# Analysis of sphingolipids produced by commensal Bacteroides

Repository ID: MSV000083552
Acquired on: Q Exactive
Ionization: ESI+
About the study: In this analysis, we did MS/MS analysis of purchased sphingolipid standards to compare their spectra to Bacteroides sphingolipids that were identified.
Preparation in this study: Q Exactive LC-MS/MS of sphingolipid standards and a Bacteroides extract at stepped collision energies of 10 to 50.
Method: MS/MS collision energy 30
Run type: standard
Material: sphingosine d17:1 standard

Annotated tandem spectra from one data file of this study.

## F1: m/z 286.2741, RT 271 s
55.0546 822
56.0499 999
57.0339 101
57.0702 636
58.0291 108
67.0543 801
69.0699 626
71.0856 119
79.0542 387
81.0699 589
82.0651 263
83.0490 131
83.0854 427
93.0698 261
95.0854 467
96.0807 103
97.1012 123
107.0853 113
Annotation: Likely formula C17H35NO2 ([M+H]+, ion C17H36NO2+). (p = 0.92).
Assigned peaks: 55.0546 C4H7+; 56.0499 C3H6N+; 57.0339 C3H5O+; 57.0702 C4H9+; 58.0291 C2H4NO+; 67.0543 C5H7+; 69.0699 C5H9+; 71.0856 C5H11+; 79.0542 C6H7+; 81.0699 C6H9+; 82.0651 C5H8N+; 83.0490 C5H7O+; 83.0854 C6H11+; 93.0698 C7H9+; 95.0854 C7H11+; 96.0807 C6H10N+; 97.1012 C7H13+; 107.0853 C8H11+

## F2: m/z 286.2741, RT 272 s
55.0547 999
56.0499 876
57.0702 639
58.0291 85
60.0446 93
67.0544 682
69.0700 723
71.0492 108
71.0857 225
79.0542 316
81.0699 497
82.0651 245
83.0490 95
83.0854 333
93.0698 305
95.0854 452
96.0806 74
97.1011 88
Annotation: Likely formula C17H35NO2 ([M+H]+, ion C17H36NO2+). (p = 0.92).
Assigned peaks: 55.0547 C4H7+; 56.0499 C3H6N+; 57.0702 C4H9+; 58.0291 C2H4NO+; 60.0446 C2H6NO+; 67.0544 C5H7+; 69.0700 C5H9+; 71.0492 C4H7O+; 71.0857 C5H11+; 79.0542 C6H7+; 81.0699 C6H9+; 82.0651 C5H8N+; 83.0490 C5H7O+; 83.0854 C6H11+; 93.0698 C7H9+; 95.0854 C7H11+; 96.0806 C6H10N+; 97.1011 C7H13+

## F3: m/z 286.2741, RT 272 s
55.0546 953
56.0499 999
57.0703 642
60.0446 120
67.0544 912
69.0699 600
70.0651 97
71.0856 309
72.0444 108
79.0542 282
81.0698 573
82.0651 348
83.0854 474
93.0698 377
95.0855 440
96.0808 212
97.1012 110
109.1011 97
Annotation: Likely formula C17H35NO2 ([M+H]+, ion C17H36NO2+). (p = 0.92).
Assigned peaks: 55.0546 C4H7+; 56.0499 C3H6N+; 57.0703 C4H9+; 60.0446 C2H6NO+; 67.0544 C5H7+; 69.0699 C5H9+; 70.0651 C4H8N+; 71.0856 C5H11+; 72.0444 C3H6NO+; 79.0542 C6H7+; 81.0698 C6H9+; 82.0651 C5H8N+; 83.0854 C6H11+; 93.0698 C7H9+; 95.0855 C7H11+; 96.0808 C6H10N+; 97.1012 C7H13+; 109.1011 C8H13+

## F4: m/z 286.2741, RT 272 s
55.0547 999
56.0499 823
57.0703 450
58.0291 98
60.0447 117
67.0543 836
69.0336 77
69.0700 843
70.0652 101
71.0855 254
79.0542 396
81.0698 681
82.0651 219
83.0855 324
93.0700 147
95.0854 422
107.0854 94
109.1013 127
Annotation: Likely formula C17H35NO2 ([M+H]+, ion C17H36NO2+). (p = 0.92).
Assigned peaks: 55.0547 C4H7+; 56.0499 C3H6N+; 57.0703 C4H9+; 58.0291 C2H4NO+; 60.0447 C2H6NO+; 67.0543 C5H7+; 69.0336 C4H5O+; 69.0700 C5H9+; 70.0652 C4H8N+; 71.0855 C5H11+; 79.0542 C6H7+; 81.0698 C6H9+; 82.0651 C5H8N+; 83.0855 C6H11+; 93.0700 C7H9+; 95.0854 C7H11+; 107.0854 C8H11+; 109.1013 C8H13+

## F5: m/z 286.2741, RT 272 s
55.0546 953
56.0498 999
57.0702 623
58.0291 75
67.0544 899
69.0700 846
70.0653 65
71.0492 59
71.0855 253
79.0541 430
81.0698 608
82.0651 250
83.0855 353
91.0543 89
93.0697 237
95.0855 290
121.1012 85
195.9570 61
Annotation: Likely formula C17H35NO2 ([M+H]+, ion C17H36NO2+). (p = 0.93).
Assigned peaks: 55.0546 C4H7+; 56.0498 C3H6N+; 57.0702 C4H9+; 58.0291 C2H4NO+; 67.0544 C5H7+; 69.0700 C5H9+; 70.0653 C4H8N+; 71.0492 C4H7O+; 71.0855 C5H11+; 79.0541 C6H7+; 81.0698 C6H9+; 82.0651 C5H8N+; 83.0855 C6H11+; 91.0543 C7H7+; 93.0697 C7H9+; 95.0855 C7H11+; 121.1012 C9H13+

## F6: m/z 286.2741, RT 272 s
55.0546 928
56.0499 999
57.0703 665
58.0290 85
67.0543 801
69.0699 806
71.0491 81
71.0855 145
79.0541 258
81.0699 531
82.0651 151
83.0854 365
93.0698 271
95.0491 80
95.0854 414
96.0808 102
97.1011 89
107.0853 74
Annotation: Likely formula C17H35NO2 ([M+H]+, ion C17H36NO2+). (p = 0.92).
Assigned peaks: 55.0546 C4H7+; 56.0499 C3H6N+; 57.0703 C4H9+; 58.0290 C2H4NO+; 67.0543 C5H7+; 69.0699 C5H9+; 71.0491 C4H7O+; 71.0855 C5H11+; 79.0541 C6H7+; 81.0699 C6H9+; 82.0651 C5H8N+; 83.0854 C6H11+; 93.0698 C7H9+; 95.0491 C6H7O+; 95.0854 C7H11+; 96.0808 C6H10N+; 97.1011 C7H13+; 107.0853 C8H11+

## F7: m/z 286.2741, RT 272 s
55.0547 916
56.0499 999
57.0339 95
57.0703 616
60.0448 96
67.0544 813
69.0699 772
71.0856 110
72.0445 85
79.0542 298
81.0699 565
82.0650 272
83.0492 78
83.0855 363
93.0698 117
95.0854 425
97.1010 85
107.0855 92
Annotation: Likely formula C17H35NO2 ([M+H]+, ion C17H36NO2+). (p = 0.92).
Assigned peaks: 55.0547 C4H7+; 56.0499 C3H6N+; 57.0339 C3H5O+; 57.0703 C4H9+; 60.0448 C2H6NO+; 67.0544 C5H7+; 69.0699 C5H9+; 71.0856 C5H11+; 72.0445 C3H6NO+; 79.0542 C6H7+; 81.0699 C6H9+; 82.0650 C5H8N+; 83.0492 C5H7O+; 83.0855 C6H11+; 93.0698 C7H9+; 95.0854 C7H11+; 97.1010 C7H13+; 107.0855 C8H11+

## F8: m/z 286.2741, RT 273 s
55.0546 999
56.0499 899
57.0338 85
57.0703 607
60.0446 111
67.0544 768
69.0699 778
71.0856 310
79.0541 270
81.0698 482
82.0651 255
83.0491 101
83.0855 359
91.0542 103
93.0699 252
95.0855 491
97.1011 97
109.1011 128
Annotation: Likely formula C17H35NO2 ([M+H]+, ion C17H36NO2+). (p = 0.93).
Assigned peaks: 55.0546 C4H7+; 56.0499 C3H6N+; 57.0338 C3H5O+; 57.0703 C4H9+; 60.0446 C2H6NO+; 67.0544 C5H7+; 69.0699 C5H9+; 71.0856 C5H11+; 79.0541 C6H7+; 81.0698 C6H9+; 82.0651 C5H8N+; 83.0491 C5H7O+; 83.0855 C6H11+; 91.0542 C7H7+; 93.0699 C7H9+; 95.0855 C7H11+; 97.1011 C7H13+; 109.1011 C8H13+

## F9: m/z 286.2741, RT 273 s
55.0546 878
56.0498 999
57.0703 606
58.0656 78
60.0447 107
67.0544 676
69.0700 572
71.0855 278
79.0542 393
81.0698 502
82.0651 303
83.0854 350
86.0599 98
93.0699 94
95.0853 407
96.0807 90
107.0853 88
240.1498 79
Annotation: Likely formula C17H35NO2 ([M+H]+, ion C17H36NO2+). (p = 0.92).
Assigned peaks: 55.0546 C4H7+; 56.0498 C3H6N+; 57.0703 C4H9+; 58.0656 C3H8N+; 60.0447 C2H6NO+; 67.0544 C5H7+; 69.0700 C5H9+; 71.0855 C5H11+; 79.0542 C6H7+; 81.0698 C6H9+; 82.0651 C5H8N+; 83.0854 C6H11+; 86.0599 C4H8NO+; 93.0699 C7H9+; 95.0853 C7H11+; 96.0807 C6H10N+; 107.0853 C8H11+

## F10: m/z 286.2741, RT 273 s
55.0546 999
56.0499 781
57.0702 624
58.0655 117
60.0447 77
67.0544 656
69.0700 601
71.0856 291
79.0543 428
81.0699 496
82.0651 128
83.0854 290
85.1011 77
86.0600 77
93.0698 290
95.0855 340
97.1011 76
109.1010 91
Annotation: Likely formula C17H35NO2 ([M+H]+, ion C17H36NO2+). (p = 0.91).
Assigned peaks: 55.0546 C4H7+; 56.0499 C3H6N+; 57.0702 C4H9+; 58.0655 C3H8N+; 60.0447 C2H6NO+; 67.0544 C5H7+; 69.0700 C5H9+; 71.0856 C5H11+; 79.0543 C6H7+; 81.0699 C6H9+; 82.0651 C5H8N+; 83.0854 C6H11+; 85.1011 C6H13+; 86.0600 C4H8NO+; 93.0698 C7H9+; 95.0855 C7H11+; 97.1011 C7H13+; 109.1010 C8H13+

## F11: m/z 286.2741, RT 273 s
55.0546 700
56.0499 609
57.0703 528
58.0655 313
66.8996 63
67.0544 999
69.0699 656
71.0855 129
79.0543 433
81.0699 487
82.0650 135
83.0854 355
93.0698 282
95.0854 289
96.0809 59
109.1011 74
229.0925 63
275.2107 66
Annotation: Likely formula C17H35NO2 ([M+H]+, ion C17H36NO2+). (p = 0.91).
Assigned peaks: 55.0546 C4H7+; 56.0499 C3H6N+; 57.0703 C4H9+; 58.0655 C3H8N+; 67.0544 C5H7+; 69.0699 C5H9+; 71.0855 C5H11+; 79.0543 C6H7+; 81.0699 C6H9+; 82.0650 C5H8N+; 83.0854 C6H11+; 93.0698 C7H9+; 95.0854 C7H11+; 96.0809 C6H10N+; 109.1011 C8H13+

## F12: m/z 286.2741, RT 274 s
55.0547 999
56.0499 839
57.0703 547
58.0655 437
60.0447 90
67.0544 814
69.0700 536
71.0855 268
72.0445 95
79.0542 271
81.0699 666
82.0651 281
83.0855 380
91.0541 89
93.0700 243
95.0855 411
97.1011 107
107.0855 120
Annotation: Likely formula C17H35NO2 ([M+H]+, ion C17H36NO2+). (p = 0.92).
Assigned peaks: 55.0547 C4H7+; 56.0499 C3H6N+; 57.0703 C4H9+; 58.0655 C3H8N+; 60.0447 C2H6NO+; 67.0544 C5H7+; 69.0700 C5H9+; 71.0855 C5H11+; 72.0445 C3H6NO+; 79.0542 C6H7+; 81.0699 C6H9+; 82.0651 C5H8N+; 83.0855 C6H11+; 91.0541 C7H7+; 93.0700 C7H9+; 95.0855 C7H11+; 97.1011 C7H13+; 107.0855 C8H11+

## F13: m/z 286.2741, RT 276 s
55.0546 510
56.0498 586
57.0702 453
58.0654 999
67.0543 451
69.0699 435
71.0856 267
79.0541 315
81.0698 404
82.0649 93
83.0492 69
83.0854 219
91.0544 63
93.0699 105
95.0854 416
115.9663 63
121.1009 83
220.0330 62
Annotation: Likely formula C17H35NO2 ([M+H]+, ion C17H36NO2+). (p = 0.80).
Assigned peaks: 55.0546 C4H7+; 56.0498 C3H6N+; 57.0702 C4H9+; 58.0654 C3H8N+; 67.0543 C5H7+; 69.0699 C5H9+; 71.0856 C5H11+; 79.0541 C6H7+; 81.0698 C6H9+; 82.0649 C5H8N+; 83.0492 C5H7O+; 83.0854 C6H11+; 91.0544 C7H7+; 93.0699 C7H9+; 95.0854 C7H11+; 121.1009 C9H13+
